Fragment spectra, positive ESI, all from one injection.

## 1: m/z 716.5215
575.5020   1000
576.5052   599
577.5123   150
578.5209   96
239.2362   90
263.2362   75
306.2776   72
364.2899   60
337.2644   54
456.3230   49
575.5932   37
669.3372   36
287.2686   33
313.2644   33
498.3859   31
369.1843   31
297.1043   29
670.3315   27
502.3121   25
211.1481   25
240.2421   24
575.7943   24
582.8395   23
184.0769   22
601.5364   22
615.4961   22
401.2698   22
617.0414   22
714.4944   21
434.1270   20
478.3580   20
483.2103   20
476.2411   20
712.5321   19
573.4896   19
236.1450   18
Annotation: Fragment formulas: 575.5020 C37H67O4+, 239.2362 C16H31O+. phosphatidylethanolamine; PE 34:2; C39H74NO8P; [M+H]+. Sum composition; the individual chains are not resolved. Retention time: 8.3 min.

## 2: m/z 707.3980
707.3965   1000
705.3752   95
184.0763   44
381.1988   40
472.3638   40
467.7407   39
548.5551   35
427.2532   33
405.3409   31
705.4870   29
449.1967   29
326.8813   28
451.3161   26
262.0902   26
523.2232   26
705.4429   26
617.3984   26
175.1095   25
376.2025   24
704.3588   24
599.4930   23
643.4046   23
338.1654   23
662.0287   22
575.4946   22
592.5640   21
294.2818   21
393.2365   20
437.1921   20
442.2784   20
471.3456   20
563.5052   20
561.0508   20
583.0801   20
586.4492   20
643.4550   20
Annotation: Unassigned. Retention time: 7.9 min.

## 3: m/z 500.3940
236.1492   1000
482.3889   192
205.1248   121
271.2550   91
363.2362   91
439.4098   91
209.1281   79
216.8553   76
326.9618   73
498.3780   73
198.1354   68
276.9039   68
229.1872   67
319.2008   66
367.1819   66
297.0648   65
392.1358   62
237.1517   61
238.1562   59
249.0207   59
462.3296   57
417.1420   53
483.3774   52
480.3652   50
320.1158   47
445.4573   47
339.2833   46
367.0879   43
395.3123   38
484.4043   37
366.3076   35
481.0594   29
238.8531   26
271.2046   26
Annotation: Composition C28H54NO6+; not identified further. Retention time: 7.0 min.

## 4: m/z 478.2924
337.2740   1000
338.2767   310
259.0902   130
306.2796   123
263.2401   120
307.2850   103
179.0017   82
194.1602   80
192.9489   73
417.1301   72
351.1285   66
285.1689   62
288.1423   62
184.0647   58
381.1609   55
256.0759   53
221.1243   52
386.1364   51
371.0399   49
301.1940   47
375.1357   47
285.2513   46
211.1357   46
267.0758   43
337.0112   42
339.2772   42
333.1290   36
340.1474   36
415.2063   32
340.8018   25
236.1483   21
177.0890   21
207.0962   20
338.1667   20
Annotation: [M+H]+ of LPE 18:2, C23H44NO7P (rule-based lipid annotation). The chain is known only by its carbons and double bonds. Retention time: 6.2 min.

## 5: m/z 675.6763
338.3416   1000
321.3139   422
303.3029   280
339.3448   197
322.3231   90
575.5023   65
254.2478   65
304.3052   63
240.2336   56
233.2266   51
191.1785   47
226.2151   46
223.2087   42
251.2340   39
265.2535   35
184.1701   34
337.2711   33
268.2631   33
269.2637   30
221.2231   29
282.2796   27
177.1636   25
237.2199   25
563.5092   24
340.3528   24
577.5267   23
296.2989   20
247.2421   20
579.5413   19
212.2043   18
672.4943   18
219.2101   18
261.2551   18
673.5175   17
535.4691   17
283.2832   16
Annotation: Composition C44H87N2O2+; not identified further. Likely class: Fatty Acyls. Retention time: 9.2 min.

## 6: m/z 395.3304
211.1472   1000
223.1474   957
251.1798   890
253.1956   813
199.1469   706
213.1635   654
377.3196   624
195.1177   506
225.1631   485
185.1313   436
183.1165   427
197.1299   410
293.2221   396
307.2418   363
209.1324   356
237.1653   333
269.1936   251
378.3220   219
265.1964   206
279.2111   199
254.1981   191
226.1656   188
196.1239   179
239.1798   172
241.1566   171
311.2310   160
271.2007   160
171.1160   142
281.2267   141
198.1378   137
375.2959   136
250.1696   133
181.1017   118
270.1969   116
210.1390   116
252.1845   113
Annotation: Peaks explained: 251.1798 C19H23+, 223.1474 C17H19+, 211.1472 C16H19+. Composition C28H43O+; not identified further. Retention time: 8.9 min.

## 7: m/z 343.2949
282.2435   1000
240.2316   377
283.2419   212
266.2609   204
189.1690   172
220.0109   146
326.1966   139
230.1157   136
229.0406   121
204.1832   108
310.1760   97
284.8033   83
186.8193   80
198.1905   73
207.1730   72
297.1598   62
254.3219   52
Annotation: Fragments: 282.2435 C17H32NO2+, 240.2316 C15H30NO+. Composition C19H39N2O3+; not identified further. Retention time: 5.2 min.

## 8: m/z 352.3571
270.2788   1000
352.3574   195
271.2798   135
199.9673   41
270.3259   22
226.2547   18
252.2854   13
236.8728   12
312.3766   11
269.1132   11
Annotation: Likely formula C23H45NO ([M+H]+, ion C23H46NO+). Retention time: 9.3 min.
Ranked candidates for C23H45NO [M+H]+: 0.25 N-cyclohexylheptadecanamide, CCCCCCCCCCCCCCCCC(=O)NC1CCCCC1; 0.04 CCCCCCCCCCCCCCCC(=O)N(C)C1CCCCC1 (in silico); 0.71 something else

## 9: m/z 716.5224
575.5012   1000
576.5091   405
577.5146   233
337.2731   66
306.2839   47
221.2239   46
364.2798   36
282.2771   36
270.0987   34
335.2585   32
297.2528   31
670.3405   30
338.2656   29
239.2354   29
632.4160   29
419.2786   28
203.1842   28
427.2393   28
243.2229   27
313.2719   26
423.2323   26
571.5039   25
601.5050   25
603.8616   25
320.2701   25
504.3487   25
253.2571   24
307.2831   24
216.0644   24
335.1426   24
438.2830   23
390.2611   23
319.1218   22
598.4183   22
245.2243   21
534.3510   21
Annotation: Fragments: 576.5091 C33H71NO4P+, 575.5012 C37H67O4+, 337.2731 C21H37O3+. Level 3: PE 34:2 | C39H74NO8P | [M+H]+. Retention time: 8.2 min.

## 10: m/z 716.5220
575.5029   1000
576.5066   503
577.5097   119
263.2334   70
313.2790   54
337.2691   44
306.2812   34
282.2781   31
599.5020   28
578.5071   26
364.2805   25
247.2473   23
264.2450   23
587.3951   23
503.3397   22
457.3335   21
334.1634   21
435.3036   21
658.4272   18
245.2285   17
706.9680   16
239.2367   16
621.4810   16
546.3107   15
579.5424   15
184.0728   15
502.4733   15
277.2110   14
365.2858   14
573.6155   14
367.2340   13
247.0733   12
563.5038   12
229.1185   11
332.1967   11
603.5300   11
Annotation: phosphatidylethanolamine; PE 34:2; C39H74NO8P; [M+H]+. Retention time: 8.5 min.

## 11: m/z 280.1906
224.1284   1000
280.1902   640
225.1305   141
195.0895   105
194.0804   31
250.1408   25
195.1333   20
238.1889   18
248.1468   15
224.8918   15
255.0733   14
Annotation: Likely formula C16H25NO3 ([M+H]+, ion C16H26NO3+). Retention time: 6.5 min.

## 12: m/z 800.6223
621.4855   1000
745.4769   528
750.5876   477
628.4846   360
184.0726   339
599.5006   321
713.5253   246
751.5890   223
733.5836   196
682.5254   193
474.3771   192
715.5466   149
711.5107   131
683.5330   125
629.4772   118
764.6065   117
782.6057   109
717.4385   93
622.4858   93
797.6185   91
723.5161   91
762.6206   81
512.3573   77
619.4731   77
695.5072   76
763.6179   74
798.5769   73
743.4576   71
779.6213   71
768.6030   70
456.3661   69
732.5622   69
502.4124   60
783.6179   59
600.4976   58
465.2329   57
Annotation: Unknown. Retention time: 8.6 min.

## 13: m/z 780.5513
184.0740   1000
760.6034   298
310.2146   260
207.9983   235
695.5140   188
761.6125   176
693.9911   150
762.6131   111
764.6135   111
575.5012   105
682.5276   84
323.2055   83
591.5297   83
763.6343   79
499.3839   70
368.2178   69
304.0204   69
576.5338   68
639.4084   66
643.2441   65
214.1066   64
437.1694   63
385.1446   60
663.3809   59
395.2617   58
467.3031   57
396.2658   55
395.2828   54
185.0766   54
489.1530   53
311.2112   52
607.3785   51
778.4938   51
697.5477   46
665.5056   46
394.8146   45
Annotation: Lipid: PC 36:5 (C44H78NO8P, [M+H]+). Only the total of carbons and double bonds is known. Retention time: 7.5 min.

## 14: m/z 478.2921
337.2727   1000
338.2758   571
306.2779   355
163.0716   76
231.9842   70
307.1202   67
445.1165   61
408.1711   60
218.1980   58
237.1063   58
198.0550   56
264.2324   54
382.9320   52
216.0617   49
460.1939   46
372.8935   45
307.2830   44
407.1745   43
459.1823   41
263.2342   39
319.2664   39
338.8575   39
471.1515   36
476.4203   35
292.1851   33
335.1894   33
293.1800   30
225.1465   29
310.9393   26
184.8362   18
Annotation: lysophosphatidylethanolamine; LPE 18:2; C23H44NO7P; [M+H]+. The chain is known only by its carbons and double bonds. Retention time: 6.3 min.

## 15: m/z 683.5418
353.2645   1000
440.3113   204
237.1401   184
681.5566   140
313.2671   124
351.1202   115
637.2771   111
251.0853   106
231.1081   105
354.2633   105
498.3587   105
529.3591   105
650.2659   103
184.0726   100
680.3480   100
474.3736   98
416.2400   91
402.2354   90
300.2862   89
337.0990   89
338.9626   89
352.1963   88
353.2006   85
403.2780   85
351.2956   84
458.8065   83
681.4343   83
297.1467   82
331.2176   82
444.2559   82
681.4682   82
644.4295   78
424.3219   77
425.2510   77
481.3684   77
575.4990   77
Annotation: No annotation. Retention time: 8.0 min.

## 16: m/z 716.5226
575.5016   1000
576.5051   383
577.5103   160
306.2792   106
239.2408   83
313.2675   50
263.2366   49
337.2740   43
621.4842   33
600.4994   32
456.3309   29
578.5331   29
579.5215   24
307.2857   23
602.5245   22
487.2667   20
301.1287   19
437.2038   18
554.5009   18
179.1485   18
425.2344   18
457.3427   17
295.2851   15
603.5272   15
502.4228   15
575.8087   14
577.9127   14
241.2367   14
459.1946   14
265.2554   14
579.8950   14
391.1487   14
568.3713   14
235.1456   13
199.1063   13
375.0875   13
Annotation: Fragments are those of a phosphatidylethanolamine. Mass fits PE 34:2, C39H74NO8P, as [M+H]+. Retention time: 8.3 min.

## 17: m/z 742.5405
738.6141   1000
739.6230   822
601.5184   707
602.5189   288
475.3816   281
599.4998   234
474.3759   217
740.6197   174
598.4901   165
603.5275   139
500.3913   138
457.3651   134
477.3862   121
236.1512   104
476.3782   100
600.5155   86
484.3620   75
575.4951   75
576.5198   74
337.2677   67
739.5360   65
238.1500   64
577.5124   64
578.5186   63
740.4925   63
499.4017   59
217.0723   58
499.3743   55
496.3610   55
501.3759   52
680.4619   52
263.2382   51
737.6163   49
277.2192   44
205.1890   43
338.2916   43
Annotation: phosphatidylethanolamine; PE 36:3; C41H76NO8P; [M+H]+. Only the total of carbons and double bonds is known. Retention time: 8.6 min.

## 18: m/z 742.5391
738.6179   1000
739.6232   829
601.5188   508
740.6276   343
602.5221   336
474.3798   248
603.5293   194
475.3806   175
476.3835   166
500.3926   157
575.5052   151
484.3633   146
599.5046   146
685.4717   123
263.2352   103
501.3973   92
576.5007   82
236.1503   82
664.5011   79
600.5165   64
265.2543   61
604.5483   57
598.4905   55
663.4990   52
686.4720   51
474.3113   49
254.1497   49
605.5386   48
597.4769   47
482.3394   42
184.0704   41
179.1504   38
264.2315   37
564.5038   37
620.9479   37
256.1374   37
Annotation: Peaks explained: 601.5188 C39H69O4+, 599.5046 C39H67O4+, 576.5007 C36H66NO4+. Level 3: PE 36:3 | C41H76NO8P | [M+H]+. Only the total of carbons and double bonds is known. Retention time: 9.4 min.

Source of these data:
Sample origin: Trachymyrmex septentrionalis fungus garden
Instrument: maXis
Study design: Fungus garden samples from the ant Trachymyrmex septentrionalis were collected at several sites and extracted for untargeted LC-MS/MS. The data serve as a test set for the Network Annotation Propagation tool, with no experimental comparison.
Extract: dichloromethane/methanol
Material: fungus garden
Method: C18 reversed phase, ESI, maXis Q-TOF
Dataset: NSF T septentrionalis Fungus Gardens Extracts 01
